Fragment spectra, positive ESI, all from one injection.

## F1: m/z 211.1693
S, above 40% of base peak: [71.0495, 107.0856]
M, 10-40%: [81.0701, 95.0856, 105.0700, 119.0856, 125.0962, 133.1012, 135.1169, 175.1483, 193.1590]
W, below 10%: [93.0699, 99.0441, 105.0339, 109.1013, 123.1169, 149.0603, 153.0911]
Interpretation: C13H23O2+; most likely C13H22O2 as [M+H]+. No structure assigned. It comes off at 233 s.
Peaks: 71.0495: C4H7O+ | 81.0701: C6H9+ | 93.0699: C7H9+ | 95.0856: C7H11+ | 99.0441: C5H7O2+ | 105.0700: C8H9+ | 107.0856: C8H11+ | 109.1013: C8H13+ | 123.1169: C9H15+ | 125.0962: C8H13O+ | 133.1012: C10H13+ | 135.1169: C10H15+ | 153.0911: C9H13O2+ | 175.1483: C13H19+ | 193.1590: C13H21O+
Chance of each structure for C13H22O2 [M+H]+: CC(=O)CCC=C(C)CCC(=O)C(C)C (in silico): 0.09 | C=C1CCC(O)C(C)(C)C1CCC(C)=O: 0.07 | 4-(4-hydroxy-2,6,6-trimethylcyclohexen-1-yl)butan-2-one, CC(=O)CCC1=C(C)CC(O)CC1(C)C: 0.04 | none of these: 0.80

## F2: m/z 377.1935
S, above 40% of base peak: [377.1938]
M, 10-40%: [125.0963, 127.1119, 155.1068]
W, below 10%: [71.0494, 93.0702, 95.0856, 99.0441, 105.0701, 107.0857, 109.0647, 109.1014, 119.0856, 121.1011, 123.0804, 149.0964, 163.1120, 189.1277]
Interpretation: Ion formula C19H30NaO6+; adduct and structure open. Another ion of the same compound would help confirm this. It comes off at 264 s.
Peaks: 71.0494: C4H7O+ | 93.0702: C7H9+ | 95.0856: C7H11+ | 99.0441: C5H7O2+ | 105.0701: C8H9+ | 107.0857: C8H11+ | 109.0647: C7H9O+ | 109.1014: C8H13+ | 119.0856: C9H11+ | 121.1011: C9H13+ | 123.0804: C8H11O+ | 125.0963: C8H13O+ | 127.1119: C8H15O+ | 149.0964: C10H13O+ | 155.1068: C9H15O2+ | 163.1120: C11H15O+ | 189.1277: C13H17O+ | 377.1938: precursor

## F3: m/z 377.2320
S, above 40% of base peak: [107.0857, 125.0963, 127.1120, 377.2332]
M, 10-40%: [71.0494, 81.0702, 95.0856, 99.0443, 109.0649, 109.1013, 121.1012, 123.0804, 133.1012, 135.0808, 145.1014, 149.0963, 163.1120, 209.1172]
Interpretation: Best ion formula, uncertain: C22H33O5+. It comes off at 242 s.
Peaks: 71.0494: C4H7O+ | 81.0702: C6H9+ | 95.0856: C7H11+ | 99.0443: C5H7O2+ | 107.0857: C8H11+ | 109.0649: C7H9O+ | 109.1013: C8H13+ | 121.1012: C9H13+ | 123.0804: C8H11O+ | 125.0963: C8H13O+ | 127.1120: C8H15O+ | 133.1012: C10H13+ | 135.0808: C9H11O+ | 145.1014: C11H13+ | 149.0963: C10H13O+ | 163.1120: C11H15O+ | 209.1172: C12H17O3+ | 377.2332: precursor

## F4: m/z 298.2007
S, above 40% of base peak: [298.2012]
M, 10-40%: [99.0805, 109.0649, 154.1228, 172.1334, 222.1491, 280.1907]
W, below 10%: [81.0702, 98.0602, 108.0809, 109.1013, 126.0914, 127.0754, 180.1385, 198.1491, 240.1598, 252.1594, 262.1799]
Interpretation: Ion formula C16H28NO4+; adduct and structure open. It comes off at 236 s.
Peaks: 81.0702: C6H9+ | 98.0602: C5H8NO+ | 99.0805: C6H11O+ | 108.0809: C7H10N+ | 109.0649: C7H9O+ | 109.1013: C8H13+ | 126.0914: C7H12NO+ | 127.0754: C7H11O2+ | 154.1228: C9H16NO+ | 172.1334: C9H18NO2+ | 180.1385: C11H18NO+ | 198.1491: C11H20NO2+ | 222.1491: C13H20NO2+ | 240.1598: C13H22NO3+ | 252.1594: C14H22NO3+ | 262.1799: C16H24NO2+ | 280.1907: C16H26NO3+ | 298.2012: precursor

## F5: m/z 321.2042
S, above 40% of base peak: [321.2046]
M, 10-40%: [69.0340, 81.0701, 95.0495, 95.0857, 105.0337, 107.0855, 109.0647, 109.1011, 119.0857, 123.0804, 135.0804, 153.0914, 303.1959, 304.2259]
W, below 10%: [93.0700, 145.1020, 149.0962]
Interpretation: The ion is best explained as C19H29O4+. It comes off at 253 s.
Peaks: 69.0340: C4H5O+ | 81.0701: C6H9+ | 93.0700: C7H9+ | 95.0495: C6H7O+ | 95.0857: C7H11+ | 105.0337: C7H5O+ | 107.0855: C8H11+ | 109.0647: C7H9O+ | 109.1011: C8H13+ | 119.0857: C9H11+ | 123.0804: C8H11O+ | 135.0804: C9H11O+ | 145.1020: C11H13+ | 149.0962: C10H13O+ | 153.0914: C9H13O2+ | 303.1959: C19H27O3+ | 321.2046: precursor

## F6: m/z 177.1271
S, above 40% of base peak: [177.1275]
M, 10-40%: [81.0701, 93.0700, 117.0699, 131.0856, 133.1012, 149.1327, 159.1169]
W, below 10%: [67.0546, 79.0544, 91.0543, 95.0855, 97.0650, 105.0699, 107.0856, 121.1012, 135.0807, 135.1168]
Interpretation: Ion formula C12H17O+; adduct and structure open. It comes off at 264 s.
Peaks: 67.0546: C5H7+ | 79.0544: C6H7+ | 81.0701: C6H9+ | 91.0543: C7H7+ | 93.0700: C7H9+ | 95.0855: C7H11+ | 97.0650: C6H9O+ | 105.0699: C8H9+ | 107.0856: C8H11+ | 117.0699: C9H9+ | 121.1012: C9H13+ | 131.0856: C10H11+ | 133.1012: C10H13+ | 135.0807: C9H11O+ | 135.1168: C10H15+ | 149.1327: C11H17+ | 159.1169: C12H15+ | 177.1275: precursor

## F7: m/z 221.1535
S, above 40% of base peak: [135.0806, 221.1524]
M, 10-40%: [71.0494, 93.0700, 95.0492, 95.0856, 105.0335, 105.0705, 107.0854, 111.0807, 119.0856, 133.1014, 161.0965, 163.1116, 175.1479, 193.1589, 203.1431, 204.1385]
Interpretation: Ion formula C14H21O2+; adduct and structure open. It comes off at 249 s.
Peaks: 71.0494: C4H7O+ | 93.0700: C7H9+ | 95.0492: C6H7O+ | 95.0856: C7H11+ | 105.0335: C7H5O+ | 105.0705: C8H9+ | 107.0854: C8H11+ | 111.0807: C7H11O+ | 119.0856: C9H11+ | 133.1014: C10H13+ | 135.0806: C9H11O+ | 161.0965: C11H13O+ | 163.1116: C11H15O+ | 175.1479: C13H19+ | 193.1589: C13H21O+ | 203.1431: C14H19O+ | 221.1524: precursor

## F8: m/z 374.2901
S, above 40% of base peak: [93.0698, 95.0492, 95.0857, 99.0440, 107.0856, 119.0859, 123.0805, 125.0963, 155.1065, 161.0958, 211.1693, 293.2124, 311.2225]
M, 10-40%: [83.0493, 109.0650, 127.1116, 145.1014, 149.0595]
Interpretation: Formula only (level 4): ion C20H40NO5+; adduct uncertain. It comes off at 239 s.
Peaks: 83.0493: C5H7O+ | 93.0698: C7H9+ | 95.0492: C6H7O+ | 95.0857: C7H11+ | 99.0440: C5H7O2+ | 107.0856: C8H11+ | 109.0650: C7H9O+ | 119.0859: C9H11+ | 123.0805: C8H11O+ | 125.0963: C8H13O+ | 127.1116: C8H15O+ | 145.1014: C11H13+ | 149.0595: C9H9O2+ | 155.1065: C9H15O2+ | 161.0958: C11H13O+ | 211.1693: C13H23O2+ | 293.2124: C18H29O3+ | 311.2225: C18H31O4+

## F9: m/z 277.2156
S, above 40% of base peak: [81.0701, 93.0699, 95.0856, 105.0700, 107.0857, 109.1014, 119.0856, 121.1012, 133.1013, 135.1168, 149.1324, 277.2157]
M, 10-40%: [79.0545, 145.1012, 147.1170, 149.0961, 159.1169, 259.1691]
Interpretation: Ion formula C18H29O2+; adduct and structure open. It comes off at 245 s.
Peaks: 79.0545: C6H7+ | 81.0701: C6H9+ | 93.0699: C7H9+ | 95.0856: C7H11+ | 105.0700: C8H9+ | 107.0857: C8H11+ | 109.1014: C8H13+ | 119.0856: C9H11+ | 121.1012: C9H13+ | 133.1013: C10H13+ | 135.1168: C10H15+ | 145.1012: C11H13+ | 147.1170: C11H15+ | 149.0961: C10H13O+ | 149.1324: C11H17+ | 159.1169: C12H15+ | 277.2157: precursor

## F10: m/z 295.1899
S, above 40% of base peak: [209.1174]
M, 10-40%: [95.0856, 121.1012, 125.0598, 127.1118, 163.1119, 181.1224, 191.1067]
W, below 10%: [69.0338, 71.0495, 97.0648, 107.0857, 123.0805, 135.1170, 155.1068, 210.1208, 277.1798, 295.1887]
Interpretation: Ion formula C17H27O4+; adduct and structure open. It comes off at 241 s.
Peaks: 69.0338: C4H5O+ | 71.0495: C4H7O+ | 95.0856: C7H11+ | 97.0648: C6H9O+ | 107.0857: C8H11+ | 121.1012: C9H13+ | 123.0805: C8H11O+ | 125.0598: C7H9O2+ | 127.1118: C8H15O+ | 135.1170: C10H15+ | 155.1068: C9H15O2+ | 163.1119: C11H15O+ | 181.1224: C11H17O2+ | 191.1067: C12H15O2+ | 209.1174: C12H17O3+ | 277.1798: C17H25O3+ | 295.1887: precursor

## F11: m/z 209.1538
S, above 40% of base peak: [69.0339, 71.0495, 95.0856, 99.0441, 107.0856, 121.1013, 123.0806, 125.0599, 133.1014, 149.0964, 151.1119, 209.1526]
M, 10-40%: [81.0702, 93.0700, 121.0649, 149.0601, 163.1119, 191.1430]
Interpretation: C13H21O2+; most likely C13H20O2 as [M+H]+. No structure assigned. It comes off at 243 s.
Peaks: 69.0339: C4H5O+ | 71.0495: C4H7O+ | 81.0702: C6H9+ | 93.0700: C7H9+ | 95.0856: C7H11+ | 99.0441: C5H7O2+ | 107.0856: C8H11+ | 121.0649: C8H9O+ | 121.1013: C9H13+ | 123.0806: C8H11O+ | 125.0599: C7H9O2+ | 133.1014: C10H13+ | 149.0964: C10H13O+ | 151.1119: C10H15O+ | 163.1119: C11H15O+ | 191.1430: C13H19O+ | 209.1526: precursor
Chance of each structure for C13H20O2 [M+H]+: CC(=O)C=CC12OC1(C)CCCC2(C)C: 0.11 | hydroxy-beta-ionone, CC(=O)C=CC1=C(C)CC(O)CC1(C)C: 0.05 | none of these: 0.84

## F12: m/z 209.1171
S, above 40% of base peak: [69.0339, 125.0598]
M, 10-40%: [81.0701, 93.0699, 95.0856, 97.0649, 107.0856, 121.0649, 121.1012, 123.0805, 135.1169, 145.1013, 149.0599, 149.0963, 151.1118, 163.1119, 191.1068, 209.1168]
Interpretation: Ion formula C12H17O3+; adduct and structure open. It comes off at 240 s.
Peaks: 69.0339: C4H5O+ | 81.0701: C6H9+ | 93.0699: C7H9+ | 95.0856: C7H11+ | 97.0649: C6H9O+ | 107.0856: C8H11+ | 121.0649: C8H9O+ | 121.1012: C9H13+ | 123.0805: C8H11O+ | 125.0598: C7H9O2+ | 135.1169: C10H15+ | 145.1013: C11H13+ | 149.0599: C9H9O2+ | 149.0963: C10H13O+ | 151.1118: C10H15O+ | 163.1119: C11H15O+ | 191.1068: C12H15O2+ | 209.1168: precursor

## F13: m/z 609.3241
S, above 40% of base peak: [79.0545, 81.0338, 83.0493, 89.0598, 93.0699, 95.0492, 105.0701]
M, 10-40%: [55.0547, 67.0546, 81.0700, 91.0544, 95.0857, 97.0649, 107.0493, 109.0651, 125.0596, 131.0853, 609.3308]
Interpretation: Formula only (level 4): ion C32H49O11+; adduct uncertain. It comes off at 239 s.
Peaks: 55.0547: C4H7+ | 67.0546: C5H7+ | 79.0545: C6H7+ | 81.0338: C5H5O+ | 81.0700: C6H9+ | 83.0493: C5H7O+ | 89.0598: C4H9O2+ | 91.0544: C7H7+ | 93.0699: C7H9+ | 95.0492: C6H7O+ | 95.0857: C7H11+ | 97.0649: C6H9O+ | 105.0701: C8H9+ | 107.0493: C7H7O+ | 109.0651: C7H9O+ | 125.0596: C7H9O2+ | 131.0853: C10H11+ | 609.3308: precursor

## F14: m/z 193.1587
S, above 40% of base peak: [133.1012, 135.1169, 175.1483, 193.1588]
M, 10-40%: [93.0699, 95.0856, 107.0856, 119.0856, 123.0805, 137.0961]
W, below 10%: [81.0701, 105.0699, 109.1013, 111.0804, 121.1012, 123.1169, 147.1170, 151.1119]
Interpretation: Ion formula C13H21O+; adduct and structure open. It comes off at 244 s.
Peaks: 81.0701: C6H9+ | 93.0699: C7H9+ | 95.0856: C7H11+ | 105.0699: C8H9+ | 107.0856: C8H11+ | 109.1013: C8H13+ | 111.0804: C7H11O+ | 119.0856: C9H11+ | 121.1012: C9H13+ | 123.0805: C8H11O+ | 123.1169: C9H15+ | 133.1012: C10H13+ | 135.1169: C10H15+ | 137.0961: C9H13O+ | 147.1170: C11H15+ | 151.1119: C10H15O+ | 175.1483: C13H19+ | 193.1588: precursor

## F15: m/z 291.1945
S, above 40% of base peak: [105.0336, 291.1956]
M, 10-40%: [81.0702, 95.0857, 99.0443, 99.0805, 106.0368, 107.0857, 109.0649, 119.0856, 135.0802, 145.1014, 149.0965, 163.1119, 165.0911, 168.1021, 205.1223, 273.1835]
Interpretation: Ion formula C18H27O3+; adduct and structure open. It comes off at 249 s.
Peaks: 81.0702: C6H9+ | 95.0857: C7H11+ | 99.0443: C5H7O2+ | 99.0805: C6H11O+ | 105.0336: C7H5O+ | 107.0857: C8H11+ | 109.0649: C7H9O+ | 119.0856: C9H11+ | 135.0802: C9H11O+ | 145.1014: C11H13+ | 149.0965: C10H13O+ | 163.1119: C11H15O+ | 165.0911: C10H13O2+ | 205.1223: C13H17O2+ | 291.1956: precursor

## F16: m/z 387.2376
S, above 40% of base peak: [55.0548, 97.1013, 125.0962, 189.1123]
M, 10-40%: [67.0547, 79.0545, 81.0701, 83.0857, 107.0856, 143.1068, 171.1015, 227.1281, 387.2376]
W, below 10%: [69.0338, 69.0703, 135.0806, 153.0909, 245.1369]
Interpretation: Ion formula C20H35O7+; adduct and structure open. It comes off at 265 s.
Peaks: 55.0548: C4H7+ | 67.0547: C5H7+ | 69.0338: C4H5O+ | 69.0703: C5H9+ | 79.0545: C6H7+ | 81.0701: C6H9+ | 83.0857: C6H11+ | 97.1013: C7H13+ | 107.0856: C8H11+ | 125.0962: C8H13O+ | 135.0806: C9H11O+ | 143.1068: C8H15O2+ | 153.0909: C9H13O2+ | 171.1015: C9H15O3+ | 189.1123: C9H17O4+ | 227.1281: C12H19O4+ | 387.2376: precursor

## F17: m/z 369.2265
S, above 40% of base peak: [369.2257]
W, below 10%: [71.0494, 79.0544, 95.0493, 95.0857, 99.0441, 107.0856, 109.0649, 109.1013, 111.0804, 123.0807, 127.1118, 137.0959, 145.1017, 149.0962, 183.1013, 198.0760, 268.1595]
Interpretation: Best ion formula, uncertain: C20H33O6+. It comes off at 234 s.
Peaks: 71.0494: C4H7O+ | 79.0544: C6H7+ | 95.0493: C6H7O+ | 95.0857: C7H11+ | 99.0441: C5H7O2+ | 107.0856: C8H11+ | 109.0649: C7H9O+ | 109.1013: C8H13+ | 111.0804: C7H11O+ | 123.0807: C8H11O+ | 127.1118: C8H15O+ | 137.0959: C9H13O+ | 145.1017: C11H13+ | 149.0962: C10H13O+ | 183.1013: C10H15O3+ | 369.2257: precursor

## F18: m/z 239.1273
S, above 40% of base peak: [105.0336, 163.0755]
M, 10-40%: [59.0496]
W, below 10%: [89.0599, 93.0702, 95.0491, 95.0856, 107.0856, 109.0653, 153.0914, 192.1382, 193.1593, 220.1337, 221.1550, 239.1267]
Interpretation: C13H19O4+; most likely C13H18O4 as [M+H]+. No structure assigned. Class: Benzene and substituted derivatives. It comes off at 253 s.
Peaks: 59.0496: C3H7O+ | 89.0599: C4H9O2+ | 95.0491: C6H7O+ | 95.0856: C7H11+ | 105.0336: C7H5O+ | 107.0856: C8H11+ | 109.0653: C7H9O+ | 153.0914: C9H13O2+ | 163.0755: C10H11O2+ | 239.1267: precursor

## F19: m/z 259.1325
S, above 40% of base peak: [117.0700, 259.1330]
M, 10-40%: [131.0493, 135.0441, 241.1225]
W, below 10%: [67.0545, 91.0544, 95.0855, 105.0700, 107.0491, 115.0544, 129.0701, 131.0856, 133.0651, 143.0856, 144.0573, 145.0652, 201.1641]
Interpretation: Ion formula C16H19O3+; adduct and structure open. It comes off at 246 s.
Peaks: 67.0545: C5H7+ | 91.0544: C7H7+ | 95.0855: C7H11+ | 105.0700: C8H9+ | 107.0491: C7H7O+ | 115.0544: C9H7+ | 117.0700: C9H9+ | 129.0701: C10H9+ | 131.0493: C9H7O+ | 131.0856: C10H11+ | 133.0651: C9H9O+ | 135.0441: C8H7O2+ | 143.0856: C11H11+ | 144.0573: C10H8O+• | 145.0652: C10H9O+ | 241.1225: C16H17O2+ | 259.1330: precursor

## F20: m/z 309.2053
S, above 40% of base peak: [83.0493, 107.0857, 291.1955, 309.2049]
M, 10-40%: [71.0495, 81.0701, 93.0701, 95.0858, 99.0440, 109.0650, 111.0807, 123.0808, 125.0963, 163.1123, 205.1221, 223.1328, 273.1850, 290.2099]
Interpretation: Ion formula C18H29O4+; adduct and structure open. It comes off at 243 s.
Peaks: 71.0495: C4H7O+ | 81.0701: C6H9+ | 83.0493: C5H7O+ | 93.0701: C7H9+ | 95.0858: C7H11+ | 99.0440: C5H7O2+ | 107.0857: C8H11+ | 109.0650: C7H9O+ | 111.0807: C7H11O+ | 123.0808: C8H11O+ | 125.0963: C8H13O+ | 163.1123: C11H15O+ | 205.1221: C13H17O2+ | 223.1328: C13H19O3+ | 273.1850: C18H25O2+ | 291.1955: C18H27O3+ | 309.2049: precursor

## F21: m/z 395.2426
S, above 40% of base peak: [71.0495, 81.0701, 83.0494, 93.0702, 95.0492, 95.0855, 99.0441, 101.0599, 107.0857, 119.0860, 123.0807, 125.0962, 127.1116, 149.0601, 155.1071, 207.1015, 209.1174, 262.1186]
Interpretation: No annotation. It comes off at 247 s.

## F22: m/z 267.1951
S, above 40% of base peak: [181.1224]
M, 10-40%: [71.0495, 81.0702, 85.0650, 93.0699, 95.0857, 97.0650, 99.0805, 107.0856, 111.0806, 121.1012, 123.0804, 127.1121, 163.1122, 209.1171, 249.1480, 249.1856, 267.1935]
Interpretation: Ion formula C16H27O3+; adduct and structure open. It comes off at 242 s.
Peaks: 71.0495: C4H7O+ | 81.0702: C6H9+ | 85.0650: C5H9O+ | 93.0699: C7H9+ | 95.0857: C7H11+ | 97.0650: C6H9O+ | 99.0805: C6H11O+ | 107.0856: C8H11+ | 111.0806: C7H11O+ | 121.1012: C9H13+ | 123.0804: C8H11O+ | 127.1121: C8H15O+ | 163.1122: C11H15O+ | 181.1224: C11H17O2+ | 209.1171: C12H17O3+ | 249.1856: C16H25O2+ | 267.1935: precursor

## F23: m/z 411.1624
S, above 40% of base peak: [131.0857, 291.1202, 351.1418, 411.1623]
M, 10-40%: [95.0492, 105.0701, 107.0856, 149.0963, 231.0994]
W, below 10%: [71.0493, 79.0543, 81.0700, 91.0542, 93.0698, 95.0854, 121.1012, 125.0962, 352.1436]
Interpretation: C18H28NaO9+; most likely C18H28O9 as [M+Na]+. No structure assigned. It comes off at 246 s.
Peaks: 71.0493: C4H7O+ | 79.0543: C6H7+ | 81.0700: C6H9+ | 91.0542: C7H7+ | 93.0698: C7H9+ | 95.0492: C6H7O+ | 95.0854: C7H11+ | 105.0701: C8H9+ | 107.0856: C8H11+ | 121.1012: C9H13+ | 125.0962: C8H13O+ | 131.0857: C10H11+ | 149.0963: C10H13O+ | 231.0994: C12H16NaO3+ | 291.1202: C14H20NaO5+ | 351.1418: C16H24NaO7+ | 411.1623: precursor

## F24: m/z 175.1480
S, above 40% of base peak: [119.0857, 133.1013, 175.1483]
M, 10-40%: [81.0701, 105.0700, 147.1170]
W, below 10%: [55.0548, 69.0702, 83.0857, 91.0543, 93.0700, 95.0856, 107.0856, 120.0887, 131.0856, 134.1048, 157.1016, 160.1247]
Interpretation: Ion formula C13H19+; adduct and structure open. Possibly formed in the source. It comes off at 243 s.
Peaks: 55.0548: C4H7+ | 69.0702: C5H9+ | 81.0701: C6H9+ | 91.0543: C7H7+ | 93.0700: C7H9+ | 95.0856: C7H11+ | 105.0700: C8H9+ | 107.0856: C8H11+ | 119.0857: C9H11+ | 133.1013: C10H13+ | 147.1170: C11H15+ | 175.1483: precursor

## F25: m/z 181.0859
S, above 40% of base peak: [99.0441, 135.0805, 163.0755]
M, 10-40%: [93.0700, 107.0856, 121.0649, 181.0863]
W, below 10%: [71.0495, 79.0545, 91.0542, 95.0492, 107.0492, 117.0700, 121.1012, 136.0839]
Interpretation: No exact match. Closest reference: Phloroglucinol, Oc1cc(O)cc(O)c1 ([M+H]+ 127.0390), shifted by +54.0470 (+C4H6). 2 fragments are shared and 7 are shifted. Ion C10H13O3+, neutral C10H12O3. The scaffold is a hypothesis. It comes off at 241 s.
Peaks: 71.0495: C4H7O+ | 99.0441: C5H7O2+ | 107.0856: C8H11+ | 121.0649: C8H9O+ | 135.0805: C9H11O+ | 163.0755: C10H11O2+ | 181.0863: precursor

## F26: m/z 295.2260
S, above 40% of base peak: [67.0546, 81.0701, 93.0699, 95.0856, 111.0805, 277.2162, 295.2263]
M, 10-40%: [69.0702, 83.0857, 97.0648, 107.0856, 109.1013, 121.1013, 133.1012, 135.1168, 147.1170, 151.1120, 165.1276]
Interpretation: Ion formula C18H31O3+; adduct and structure open. It comes off at 261 s.
Peaks: 67.0546: C5H7+ | 69.0702: C5H9+ | 81.0701: C6H9+ | 83.0857: C6H11+ | 93.0699: C7H9+ | 95.0856: C7H11+ | 97.0648: C6H9O+ | 107.0856: C8H11+ | 109.1013: C8H13+ | 111.0805: C7H11O+ | 121.1013: C9H13+ | 133.1012: C10H13+ | 135.1168: C10H15+ | 147.1170: C11H15+ | 151.1120: C10H15O+ | 165.1276: C11H17O+ | 277.2162: C18H29O2+ | 295.2263: precursor

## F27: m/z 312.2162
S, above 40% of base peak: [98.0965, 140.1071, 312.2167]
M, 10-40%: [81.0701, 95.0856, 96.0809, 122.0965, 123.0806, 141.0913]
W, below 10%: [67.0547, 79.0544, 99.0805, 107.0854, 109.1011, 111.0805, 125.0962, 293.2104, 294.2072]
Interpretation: Ion formula C17H30NO4+; adduct and structure open. It comes off at 265 s.
Peaks: 67.0547: C5H7+ | 79.0544: C6H7+ | 81.0701: C6H9+ | 95.0856: C7H11+ | 96.0809: C6H10N+ | 98.0965: C6H12N+ | 99.0805: C6H11O+ | 107.0854: C8H11+ | 109.1011: C8H13+ | 111.0805: C7H11O+ | 122.0965: C8H12N+ | 123.0806: C8H11O+ | 125.0962: C8H13O+ | 140.1071: C8H14NO+ | 141.0913: C8H13O2+ | 294.2072: C17H28NO3+ | 312.2167: precursor

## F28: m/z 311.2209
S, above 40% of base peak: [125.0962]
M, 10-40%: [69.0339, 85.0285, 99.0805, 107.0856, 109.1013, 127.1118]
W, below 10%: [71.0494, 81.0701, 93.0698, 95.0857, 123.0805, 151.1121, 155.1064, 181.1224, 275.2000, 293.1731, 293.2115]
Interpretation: Ion formula C18H31O4+; adduct and structure open. It comes off at 239 s.
Peaks: 69.0339: C4H5O+ | 71.0494: C4H7O+ | 81.0701: C6H9+ | 85.0285: C4H5O2+ | 93.0698: C7H9+ | 95.0857: C7H11+ | 99.0805: C6H11O+ | 107.0856: C8H11+ | 109.1013: C8H13+ | 123.0805: C8H11O+ | 125.0962: C8H13O+ | 127.1118: C8H15O+ | 151.1121: C10H15O+ | 155.1064: C9H15O2+ | 181.1224: C11H17O2+ | 275.2000: C18H27O2+ | 293.2115: C18H29O3+

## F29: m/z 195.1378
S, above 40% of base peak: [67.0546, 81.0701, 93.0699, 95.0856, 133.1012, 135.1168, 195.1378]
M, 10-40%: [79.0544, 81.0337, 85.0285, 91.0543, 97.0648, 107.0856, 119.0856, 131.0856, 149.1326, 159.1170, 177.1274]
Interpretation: Ion formula C12H19O2+; adduct and structure open. It comes off at 263 s.
Peaks: 67.0546: C5H7+ | 79.0544: C6H7+ | 81.0337: C5H5O+ | 81.0701: C6H9+ | 85.0285: C4H5O2+ | 91.0543: C7H7+ | 93.0699: C7H9+ | 95.0856: C7H11+ | 97.0648: C6H9O+ | 107.0856: C8H11+ | 119.0856: C9H11+ | 131.0856: C10H11+ | 133.1012: C10H13+ | 135.1168: C10H15+ | 149.1326: C11H17+ | 159.1170: C12H15+ | 177.1274: C12H17O+ | 195.1378: precursor

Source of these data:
Mass spectrometer: Q Exactive
Method: C18 RP-UHPLC Q Exactive positive
Run type: blank
Project: Mass Spectrometric Assessment of Swabs Used for Sample Collection
